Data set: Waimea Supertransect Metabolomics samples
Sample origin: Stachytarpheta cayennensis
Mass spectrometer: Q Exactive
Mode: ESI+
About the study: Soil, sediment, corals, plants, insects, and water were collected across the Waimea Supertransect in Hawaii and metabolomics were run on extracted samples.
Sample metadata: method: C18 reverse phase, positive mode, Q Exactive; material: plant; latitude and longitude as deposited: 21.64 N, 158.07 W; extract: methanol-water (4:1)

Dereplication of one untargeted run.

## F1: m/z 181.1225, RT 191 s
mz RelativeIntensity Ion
95.050 100 C6H7O+ loss of C5H10O
93.070 93 C7H9+ loss of C4H8O2
181.122 35 C11H17O2+ (precursor)
79.055 34 C6H7+
121.065 31 C8H9O+ loss of C3H8O
163.112 31 C11H15O+ loss of H2O
91.055 22 C7H7+ loss of C4H10O2
121.102 20 C9H13+ loss of C2H4O2
107.086 18 C8H11+ loss of C3H6O2
105.070 17 C8H9+ loss of C3H8O2
125.060 17 C7H9O2+ loss of C4H8
116.972 17
83.050 15 C5H7O+ loss of C6H10O
111.969 14
85.065 13 C5H9O+ loss of C6H8O
145.101 12 C11H13+ loss of 2 H2O
113.060 12 C6H9O2+ loss of C5H8
81.071 11 C6H9+
What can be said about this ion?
Ion formula C11H17O2+; adduct and structure open.

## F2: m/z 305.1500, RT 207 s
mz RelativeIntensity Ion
164.071 100 C9H10NO2+
136.076 65 C8H10NO+
152.071 24 C8H10NO2+
182.081 19 C9H12NO3+
122.060 13 C7H8NO+
166.086 8 C9H12NO2+
124.076 5 C7H10NO+
170.081 5 C8H12NO3+
287.139 4
184.097 4
What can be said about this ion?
Ion formula C16H21N2O4+; adduct and structure open. Likely class: Pyridines and derivatives.

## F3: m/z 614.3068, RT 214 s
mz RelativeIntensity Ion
431.241 100
555.233 44 C25H41NaO10P+ loss of C3H9N
614.307 24 C28H50NNaO10P+ (precursor)
86.097 21 C5H12N+
104.107 12 C5H14NO+
146.982 9 C2H5NaO4P+
What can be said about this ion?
Ion C28H50NNaO10P+, likely [M+Na]+ of C28H50NO10P; structure open. Likely class: Fatty Acyls.
Candidates for C28H50NO10P [M+Na]+, with the chance of each: 2-(prostaglandin H2)-glycero-3-phosphocholine, CCCCCC(O)C=CC1C2CC(OO2)C1CC=CCCCC(=O)OC(CO)COP(=O)([O-])OCC[N+](C)(C)C: 0.36; 2-(prostaglandin E2)-glycero-3-phosphocholine, CCCCCC(O)C=CC1C(O)CC(=O)C1CC=CCCCC(=O)OC(CO)COP(=O)([O-])OCC[N+](C)(C)C: 0.22; something else: 0.42

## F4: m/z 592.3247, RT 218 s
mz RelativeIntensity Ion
184.073 100 C5H15NO4P+
104.107 90 C5H14NO+
556.303 35 C28H47NO8P+ loss of 2 H2O
86.097 18 C5H12N+
125.000 7 C2H6O4P+
408.178 6 C17H31NO8P+
538.293 5 C28H45NO7P+ loss of 3 H2O
Annotation?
Ion formula C28H51NO10P+; adduct and structure open. This ion alone may not settle the call.

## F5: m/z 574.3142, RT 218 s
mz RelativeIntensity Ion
184.073 100 C5H15NO4P+
104.107 76 C5H14NO+
556.303 27 C28H47NO8P+ loss of H2O
86.097 19 C5H12N+
125.000 7 C2H6O4P+
538.293 6 C28H45NO7P+ loss of 2 H2O
What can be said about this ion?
Ion C28H49NO9P+, likely [M+H]+ of C28H48NO9P; structure open.

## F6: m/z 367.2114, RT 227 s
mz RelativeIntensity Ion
81.070 100 C6H9+
99.081 71 C6H11O+
121.065 66 C8H9O+
149.060 22 C9H9O2+
163.075 17 C10H11O2+
79.055 17 C6H7+
93.070 14 C7H9+
367.210 14 C20H31O6+ (precursor)
91.055 12 C7H7+
107.049 11 C7H7O+
105.071 10 C8H9+
133.065 9 C9H9O+
169.101 9 C13H13+
187.112 8 C13H15O+
165.091 8
149.097 8 C10H13O+
167.071 8 C9H11O3+
145.101 8 C11H13+
What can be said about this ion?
Ion formula C20H31O6+; adduct and structure open.

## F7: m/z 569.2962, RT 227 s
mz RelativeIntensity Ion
149.096 100 C10H13O+
183.117 23 C14H15+
389.231 15
297.186 15 C20H25O2+
279.175 14 C20H23O+
117.070 14 C9H9+
141.070 12 C11H9+
91.055 11 C7H7+
171.117 11 C13H15+
195.117 10 C15H15+
129.070 10 C10H9+
107.050 9 C7H7O+
201.128 9 C14H17O+
143.086 8 C11H11+
181.102 8 C14H13+
199.112 8 C14H15O+
371.223 7 C23H31O4+
261.164 7 C20H21+
What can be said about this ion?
Ion formula C29H45O11+; adduct and structure open.

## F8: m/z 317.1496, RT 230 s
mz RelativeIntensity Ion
194.081 100 C10H12NO3+
166.086 84 C9H12NO2+
148.076 83 C9H10NO+
136.076 26 C8H10NO+
271.144 22 C16H19N2O2+ loss of CH2O2
299.139 16 C17H19N2O3+ loss of H2O
174.091 12 C11H12NO+
229.134 11 C14H17N2O+ loss of C3H4O3
176.071 8 C10H10NO2+
257.128 5
134.060 5 C8H8NO+
106.065 4 C7H8N+
132.081 4 C9H10N+
289.154 3
Best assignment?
Ion C17H21N2O4+, likely [M+H]+ of C17H20N2O4; structure open.
Candidates for C17H20N2O4 [M+H]+, with the chance of each: Cc1c(C=O)[nH]c(Cc2[nH]c(C=O)c(C)c2CCC(=O)O)c1C (in silico): 0.13; Cc1c(C=O)[nH]c(Cc2[nH]c(C=O)c(CCC(=O)O)c2C)c1C (in silico): 0.03; something else: 0.84

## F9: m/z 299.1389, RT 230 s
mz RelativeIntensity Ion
148.076 100 C9H10NO+
136.076 23 C8H10NO+
174.092 22 C11H12NO+
229.134 19 C14H17N2O+ loss of C3H2O2
257.128 14 C15H17N2O2+ loss of C2H2O
271.144 10
122.061 9 C7H8NO+
135.068 8
149.085 6
278.167 6
207.883 6
What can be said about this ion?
Ion formula C17H19N2O3+; adduct and structure open.

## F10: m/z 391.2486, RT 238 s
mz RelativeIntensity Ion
149.023 100 C8H5O3+
81.070 74 C6H9+
99.081 53 C6H11O+
299.201 39 C20H27O2+ loss of C3H8O3
281.190 39
117.070 38 C9H9+
391.250 32 C23H35O5+ (precursor)
143.086 28 C11H11+
185.132 27 C14H17+
183.117 26 C14H15+
209.133 25 C16H17+
131.086 25 C10H11+
263.179 23 C20H23+
169.101 22 C13H13+
177.127 22 C12H17O+
91.055 22 C7H7+
197.132 21 C15H17+
79.055 20 C6H7+
What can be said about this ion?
Best ion formula, uncertain: C23H35O5+.

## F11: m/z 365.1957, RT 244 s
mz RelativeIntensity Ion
121.065 100 C8H9O+
149.060 33 C9H9O2+
115.076 20 C6H11O2+
93.070 18 C7H9+
97.065 14 C6H9O+
107.050 13 C7H7O+
79.055 12 C6H7+
259.133 12 C16H19O3+
91.055 9 C7H7+
95.050 8 C6H7O+
105.070 7 C8H9+
109.065 7 C7H9O+
167.070 7 C9H11O3+
347.186 7 C20H27O5+ loss of H2O
117.070 6 C9H9+
145.101 6 C11H13+
257.117 6
241.122 5
What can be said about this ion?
Ion formula C20H29O6+; adduct and structure open.

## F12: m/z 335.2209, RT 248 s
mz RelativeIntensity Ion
81.071 100 C6H9+
99.081 52 C6H11O+
91.055 15 C7H7+
299.200 14
335.222 13 C20H31O4+ (precursor)
131.086 12 C10H11+
117.070 11 C9H9+
169.102 11 C13H13+
105.070 9 C8H9+
145.101 9 C11H13+
79.055 8 C6H7+
93.071 8 C7H9+
159.117 8 C12H15+
187.112 7 C13H15O+
119.086 7 C9H11+
317.211 7 C20H29O3+ loss of H2O
95.086 7 C7H11+
133.101 7 C10H13+
What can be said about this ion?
Ion formula C20H31O4+; adduct and structure open.

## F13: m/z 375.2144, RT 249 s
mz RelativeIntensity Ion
357.204 100 C20H30NaO4+ loss of H2O
375.214 82 C20H32NaO5+ (precursor)
339.193 26
191.068 9 C9H12NaO3+
Best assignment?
Ion formula C20H32NaO5+; adduct and structure open.
Candidates for C20H32O5 [M+Na]+, with the chance of each: Levuglandin D2, CCCCCC(O)C=CC(C(C)=O)C(C=O)CC=CCCCC(=O)O: 0.07; PGD2 (LMFA03010004), CCCCCC(O)C=CC1C(=O)CC(O)C1CC=CCCCC(=O)O: 0.06; PGI2, CCCCCC(O)C=CC1C(O)CC2OC(=CCCCC(=O)O)CC21: 0.05; something else: 0.82

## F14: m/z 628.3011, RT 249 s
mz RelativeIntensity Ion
184.073 100 C4H11FN3O4+
104.107 78 C5H14NO+
86.097 17 C5H12N+
610.292 13 C34H39F3N3O4+ loss of H2O
125.000 7
592.278 5
556.304 3
Identity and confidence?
Best formula C34H40F3N3O5 as [M+H]+; not identified further.

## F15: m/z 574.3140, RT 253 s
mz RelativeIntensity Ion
184.073 100 C5H15NO4P+
104.107 76 C5H14NO+
556.304 30 C28H47NO8P+ loss of H2O
86.097 18 C5H12N+
125.000 7 C2H6O4P+
538.293 5 C28H45NO7P+ loss of 2 H2O
What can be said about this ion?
Ion C28H49NO9P+, likely [M+H]+ of C28H48NO9P; structure open.

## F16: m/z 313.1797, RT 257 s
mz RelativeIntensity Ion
95.050 100 C6H7O+
313.180 24 C20H25O3+ (precursor)
247.133 22 C15H19O3+ loss of C5H6
109.065 9 C7H9O+
129.070 8 C10H9+
199.112 7 C14H15O+
295.169 7 C20H23O2+ loss of H2O
155.086 7 C12H11+
143.086 7 C11H11+
157.101 7 C12H13+
117.070 6 C9H9+
93.070 6 C7H9+
91.055 5 C7H7+
79.055 5 C6H7+
185.096 5 C13H13O+
97.065 5 C6H9O+
181.101 5 C14H13+
105.070 5 C8H9+
Identity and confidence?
Ion formula C20H25O3+; adduct and structure open.

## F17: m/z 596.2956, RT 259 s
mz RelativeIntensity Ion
104.107 100 C5H14NO+
537.223 57 C25H39NaO9P+ loss of C3H9N
413.230 22
146.982 18 C2H5NaO4P+
86.097 17 C5H12N+
596.296 10 C28H48NNaO9P+ (precursor)
371.087 9 C14H21NaO8P+
203.008 4
247.094 4
262.021 3
275.029 3
Which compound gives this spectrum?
Ion C28H48NNaO9P+, likely [M+Na]+ of C28H48NO9P; structure open. Likely class: Glycerophospholipids.

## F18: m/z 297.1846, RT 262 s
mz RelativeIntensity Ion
297.185 100 C20H25O2+ (precursor)
261.164 40 C20H21+ loss of 2 H2O
279.174 40 C20H23O+ loss of H2O
169.101 26 C13H13+
195.117 24 C15H15+
141.070 21 C11H9+
181.101 17 C14H13+
183.117 16 C14H15+
237.164 15 C18H21+ loss of C2H4O2
117.070 15 C9H9+
167.086 14 C13H11+
232.928 14
155.086 13 C12H11+
197.132 13 C15H17+
219.116 13
207.117 13 C16H15+ loss of C4H10O2
225.128 12 C16H17O+ loss of C4H8O
129.070 12 C10H9+
What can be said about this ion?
Ion formula C20H25O2+; adduct and structure open.

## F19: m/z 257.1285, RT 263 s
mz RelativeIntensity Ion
257.129 100 C15H17N2O2+ (precursor)
229.134 66 C14H17N2O+ loss of CO
242.105 51
228.089 45
229.098 40 C13H13N2O2+ loss of C2H4
212.107 15 C14H14NO+ loss of CH3NO
129.070 12 C10H9+
200.095 11 C12H12N2O+•
241.098 10 C14H13N2O2+ loss of CH4
149.096 9 C10H13O+
221.133 9
201.140 8 C13H17N2+ loss of C2O2
157.101 7 C12H13+
184.112 7 C13H14N+ loss of C2H3NO2
117.070 6 C9H9+
197.083 6
197.132 6
239.119 6 C15H15N2O+ loss of H2O
What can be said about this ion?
Ion formula C15H17N2O2+; adduct and structure open.

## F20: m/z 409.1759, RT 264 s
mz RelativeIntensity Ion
373.199 100 C20H30NaO5+ loss of HCl
355.188 97
409.175 91 C20H31ClNaO5+ (precursor)
337.177 25
191.068 19 C9H12NaO3+
391.166 18 C20H29ClNaO4+ loss of H2O
371.184 8
287.124 6
269.115 4 C11H22ClO5+
Best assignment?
Ion C20H31ClNaO5+, likely [M+Na]+ of C20H31ClO5; structure open.

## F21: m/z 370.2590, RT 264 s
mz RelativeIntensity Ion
117.070 100 C9H9+
91.055 90 C7H7+
131.086 71 C10H11+
177.128 61 C12H17O+
93.070 58 C7H9+
105.070 52 C8H9+
129.070 52 C10H9+
217.122 49
157.101 46 C12H13+
141.070 43 C11H9+
183.117 43 C14H15+
199.112 41 C14H15O+
85.065 40 C5H9O+
151.075 38 C9H11O2+
81.071 37 C6H9+
79.055 36 C6H7+
159.081 36 C11H11O+
181.101 35 C14H13+
Annotation?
Ion C20H36NO5+, likely [M+NH4]+ of C20H32O5; structure open.

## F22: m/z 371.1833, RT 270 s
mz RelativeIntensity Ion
371.183 100 C20H28NaO5+ (precursor)
353.172 51 C20H26NaO4+ loss of H2O
202.097 22 C11H15NaO2+•
203.104 9 C11H16NaO2+
191.068 9 C9H12NaO3+
151.075 5 C9H11O2+
107.047 3 C5H8NaO+
105.070 3 C8H9+
183.117 3 C14H15+
108.055 3
213.128 2
119.086 2
131.086 2
Which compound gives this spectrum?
Ion C20H28NaO5+, likely [M+Na]+ of C20H28O5; structure open.

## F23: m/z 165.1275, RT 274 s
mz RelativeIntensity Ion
165.127 100 C11H17O+ (precursor)
81.071 73 C6H9+ loss of C5H8O
95.050 68 C6H7O+ loss of C5H10
109.065 41 C7H9O+ loss of C4H8
95.086 37 C7H11+ loss of C4H6O
79.055 33 C6H7+ loss of C5H10O
83.050 19 C5H7O+ loss of C6H10
91.055 17 C7H7+ loss of C4H10O
105.070 15 C8H9+ loss of C3H8O
93.070 11 C7H9+ loss of C4H8O
83.086 11 C6H11+ loss of C5H6O
119.086 9 C9H11+ loss of C2H6O
123.081 6 C8H11O+ loss of C3H6
107.086 5 C8H11+ loss of C3H6O
147.117 5 C11H15+ loss of H2O
109.102 5 C8H13+ loss of C3H4O
97.065 4 C6H9O+ loss of C5H8
81.034 4 C5H5O+ loss of C6H12
What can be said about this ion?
Ion formula C11H17O+; adduct and structure open.

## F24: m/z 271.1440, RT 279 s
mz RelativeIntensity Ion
271.144 100 C16H19N2O2+ (precursor)
256.120 59 C15H16N2O2+•
226.123 43 C15H16NO+ loss of CH3NO
228.126 33 C14H16N2O+•
243.149 30 C15H19N2O+ loss of CO
255.113 19 C15H15N2O2+ loss of CH4
211.100 12 C14H13NO+•
227.118 10 C14H15N2O+ loss of C2H4O
198.129 9 C14H16N+ loss of C2H3NO2
230.249 7
183.104 6 C13H13N+•
253.134 6 C16H17N2O+ loss of H2O
108.081 5 C7H10N+
269.128 4
215.154 4
214.110 3
157.102 3 C12H13+
213.103 3
Which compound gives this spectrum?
Ion C16H19N2O2+, likely [M+H]+ of C16H18N2O2; structure open.

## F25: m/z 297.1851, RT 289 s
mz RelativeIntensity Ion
91.055 100 C7H7+
93.070 93 C7H9+
79.055 83 C6H7+
81.071 79 C6H9+
129.070 73 C10H9+
105.070 72 C8H9+
119.086 64 C9H11+
155.086 55 C12H11+
131.086 53 C10H11+
297.185 53 C20H25O2+ (precursor)
117.070 50 C9H9+
143.085 48 C11H11+
169.101 44 C13H13+
141.070 40 C11H9+
95.086 37 C7H11+
181.101 37 C14H13+
145.101 37 C11H13+
183.117 34 C14H15+
Which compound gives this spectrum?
Ion formula C20H25O2+; adduct and structure open.

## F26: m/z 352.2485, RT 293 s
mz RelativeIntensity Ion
151.075 100 C9H11O2+
105.070 78 C8H9+
95.086 76 C7H11+
133.065 26 C9H9O+
129.070 25 C10H9+
123.081 24 C8H11O+
93.070 24 C7H9+
117.070 19 C9H9+
91.055 17 C7H7+
79.055 17 C6H7+
299.201 16 C20H27O2+ loss of 2 H2O + NH3
171.117 15 C13H15+
81.071 14 C6H9+
143.086 14 C11H11+
107.086 13 C8H11+
157.101 12 C12H13+
131.086 12 C10H11+
169.102 11 C13H13+
Annotation?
Ion formula C20H34NO4+; adduct and structure open.

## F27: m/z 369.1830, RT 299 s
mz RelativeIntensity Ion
151.112 100 C10H15O+
99.081 55 C6H11O+
199.112 48 C14H15O+
315.195 47
297.185 38 C20H25O2+ loss of H5ClO2
129.070 31 C10H9+
181.101 29 C14H13+
117.070 27 C9H9+
157.101 27 C12H13+
137.060 26 C8H9O2+
351.172 26 C20H28ClO3+ loss of H2O
217.122 23
81.071 23 C6H9+
155.086 23 C12H11+
91.055 22 C7H7+
105.070 20 C8H9+
171.117 20 C13H15+
109.065 19 C7H9O+
Annotation?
Ion C20H30ClO4+, likely [M+H]+ of C20H29ClO4; structure open. This ion alone may not settle the call.

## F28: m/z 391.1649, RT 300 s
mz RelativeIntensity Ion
149.023 100 C8H5O3+
355.188 90 C20H28NaO4+ loss of HCl
391.165 47 C20H29ClNaO4+ (precursor)
269.115 13 C15H18NaO3+
167.034 6 C8H7O4+
337.177 4
105.070 4 C8H9+
325.202 4
What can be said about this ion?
Ion C20H29ClNaO4+, likely [M+Na]+ of C20H29ClO4; structure open.

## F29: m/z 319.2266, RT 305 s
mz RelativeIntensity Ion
117.070 100 C9H9+
301.216 77 C20H29O2+ loss of H2O
105.070 56 C8H9+
199.112 53
283.205 49
131.086 46 C10H11+
143.086 42 C11H11+
242.211 42
129.070 41 C10H9+
181.101 39
81.071 38 C6H9+
91.055 36 C7H7+
107.049 34 C7H7O+
319.227 34 C20H31O3+ (precursor)
157.101 30 C12H13+
171.117 29 C13H15+
95.086 26 C7H11+
185.096 24
Which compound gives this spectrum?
Ion formula C20H31O3+; adduct and structure open.
